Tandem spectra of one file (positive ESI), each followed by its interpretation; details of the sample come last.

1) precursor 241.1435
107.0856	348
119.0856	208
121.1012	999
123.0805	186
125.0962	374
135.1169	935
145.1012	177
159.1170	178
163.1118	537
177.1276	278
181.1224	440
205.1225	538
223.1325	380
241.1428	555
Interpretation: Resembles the [M+H]+ spectrum of 3-Butylidene-6,7-dihydroxy-4,5,6,7-tetrahydro-2-benzofuran-1(3H)-one (CCC=Cc1oc(O)c2c1CCC(O)C2O, m/z 225.1121); the precursor differs by +CH4. (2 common, 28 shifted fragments) Formula C13H20O4, [M+H]+. Treat the relationship as a lead only. Eluted at 482 s.
Annotated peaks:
107.0856 C8H11+
119.0856 C9H11+
121.1012 C9H13+
123.0805 C8H11O+
125.0962 C8H13O+
135.1169 C10H15+
145.1012 C11H13+
159.1170 C12H15+
163.1118 C11H15O+
177.1276 C12H17O+
181.1224 C11H17O2+
205.1225 C13H17O2+
223.1325 C13H19O3+
241.1428 C13H21O4+ (precursor)

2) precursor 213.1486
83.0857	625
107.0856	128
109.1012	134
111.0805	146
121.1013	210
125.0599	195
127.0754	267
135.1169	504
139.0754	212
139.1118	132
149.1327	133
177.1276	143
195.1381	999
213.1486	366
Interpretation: Level 3: related to the [M+H-H2O]+ ion of 3-hydroxylauric acid, CCCCCCCCCC(O)CC(=O)O, with +O -H2 (+13.9793 Da). (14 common, 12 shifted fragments) That gives C12H21O3+. The link is tentative. Eluted at 520 s.
Annotated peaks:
83.0857 C6H11+
107.0856 C8H11+
109.1012 C8H13+
111.0805 C7H11O+
121.1013 C9H13+
125.0599 C7H9O2+
127.0754 C7H11O2+
135.1169 C10H15+
139.0754 C8H11O2+
139.1118 C9H15O+
177.1276 C12H17O+
195.1381 C12H19O2+
213.1486 C12H21O3+ (precursor)

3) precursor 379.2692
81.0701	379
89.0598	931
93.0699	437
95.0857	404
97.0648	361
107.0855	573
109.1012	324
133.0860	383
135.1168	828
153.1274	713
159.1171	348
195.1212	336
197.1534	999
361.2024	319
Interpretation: Ion formula C19H39O7+; adduct and structure open. This ion alone may not settle the call. Eluted at 539 s.
Annotated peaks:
81.0701 C6H9+
89.0598 C4H9O2+
93.0699 C7H9+
95.0857 C7H11+
97.0648 C6H9O+
107.0855 C8H11+
109.1012 C8H13+
133.0860 C6H13O3+
135.1168 C10H15+
153.1274 C10H17O+
159.1171 C12H15+
197.1534 C12H21O2+

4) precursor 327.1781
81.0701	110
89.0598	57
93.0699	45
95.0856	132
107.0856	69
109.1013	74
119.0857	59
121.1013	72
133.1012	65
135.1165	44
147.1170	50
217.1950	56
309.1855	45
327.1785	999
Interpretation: C15H28NaO6+; most likely C15H28O6 as [M+Na]+. No structure assigned. This ion alone may not settle the call. Eluted at 573 s.
Annotated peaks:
81.0701 C6H9+
89.0598 C4H9O2+
93.0699 C7H9+
95.0856 C7H11+
107.0856 C8H11+
109.1013 C8H13+
119.0857 C9H11+
121.1013 C9H13+
133.1012 C10H13+
135.1165 C10H15+
147.1170 C11H15+
327.1785 C15H28NaO6+ (precursor)

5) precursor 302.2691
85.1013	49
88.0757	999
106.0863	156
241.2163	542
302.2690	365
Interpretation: C17H36NO3+; most likely C17H35NO3 as [M+H]+. No structure assigned. Class: Fatty Acyls. Eluted at 578 s.
Annotated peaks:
85.1013 C6H13+
88.0757 C4H10NO+
106.0863 C4H12NO2+
241.2163 C15H29O2+
302.2690 C17H36NO3+ (precursor)
Candidates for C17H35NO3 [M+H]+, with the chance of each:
N,N-bis(2-hydroxyethyl)tridecanamide, CCCCCCCCCCCCC(=O)N(CCO)CCO: 0.16
something else: 0.84

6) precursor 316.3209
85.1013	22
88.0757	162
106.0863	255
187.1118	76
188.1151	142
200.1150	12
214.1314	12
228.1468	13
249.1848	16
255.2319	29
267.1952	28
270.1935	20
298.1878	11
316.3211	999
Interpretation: Ion formula C19H42NO2+; adduct and structure open. Eluted at 610 s.
Annotated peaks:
85.1013 C6H13+
316.3211 C19H42NO2+ (precursor)

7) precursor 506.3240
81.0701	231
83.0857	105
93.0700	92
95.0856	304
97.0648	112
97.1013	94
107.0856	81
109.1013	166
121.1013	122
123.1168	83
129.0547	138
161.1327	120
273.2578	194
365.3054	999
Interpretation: [M+H]+ of LPE 20:2, C25H48NO7P (rule-based lipid annotation). Eluted at 629 s.
Annotated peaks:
81.0701 C6H9+
83.0857 C6H11+
93.0700 C7H9+
95.0856 C7H11+
97.0648 C6H9O+
97.1013 C7H13+
107.0856 C8H11+
109.1013 C8H13+
121.1013 C9H13+
123.1168 C9H15+
129.0547 C6H9O3+
161.1327 C12H17+
273.2578 C20H33+
365.3054 C23H41O3+

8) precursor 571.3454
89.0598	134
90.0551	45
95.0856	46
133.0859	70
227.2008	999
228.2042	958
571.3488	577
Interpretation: C28H52NaO10+; most likely C28H52O10 as [M+Na]+. No structure assigned. This ion alone may not settle the call. Eluted at 634 s.
Annotated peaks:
89.0598 C4H9O2+
95.0856 C7H11+
133.0859 C6H13O3+
227.2008 C14H27O2+
571.3488 C28H52NaO10+ (precursor)

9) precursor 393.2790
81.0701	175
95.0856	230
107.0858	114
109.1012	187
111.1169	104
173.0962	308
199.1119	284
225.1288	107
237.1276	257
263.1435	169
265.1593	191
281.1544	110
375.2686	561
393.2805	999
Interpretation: Ion formula C27H37O2+; adduct and structure open. Eluted at 664 s.
Annotated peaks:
81.0701 C6H9+
95.0856 C7H11+
107.0858 C8H11+
109.1012 C8H13+
111.1169 C8H15+
173.0962 C12H13O+
199.1119 C14H15O+
237.1276 C17H17O+
263.1435 C19H19O+
265.1593 C19H21O+
281.1544 C19H21O2+
375.2686 C27H35O+
393.2805 C27H37O2+ (precursor)

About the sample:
Source given for the study: environmental samples
Mass spectrometer: Q Exactive
Study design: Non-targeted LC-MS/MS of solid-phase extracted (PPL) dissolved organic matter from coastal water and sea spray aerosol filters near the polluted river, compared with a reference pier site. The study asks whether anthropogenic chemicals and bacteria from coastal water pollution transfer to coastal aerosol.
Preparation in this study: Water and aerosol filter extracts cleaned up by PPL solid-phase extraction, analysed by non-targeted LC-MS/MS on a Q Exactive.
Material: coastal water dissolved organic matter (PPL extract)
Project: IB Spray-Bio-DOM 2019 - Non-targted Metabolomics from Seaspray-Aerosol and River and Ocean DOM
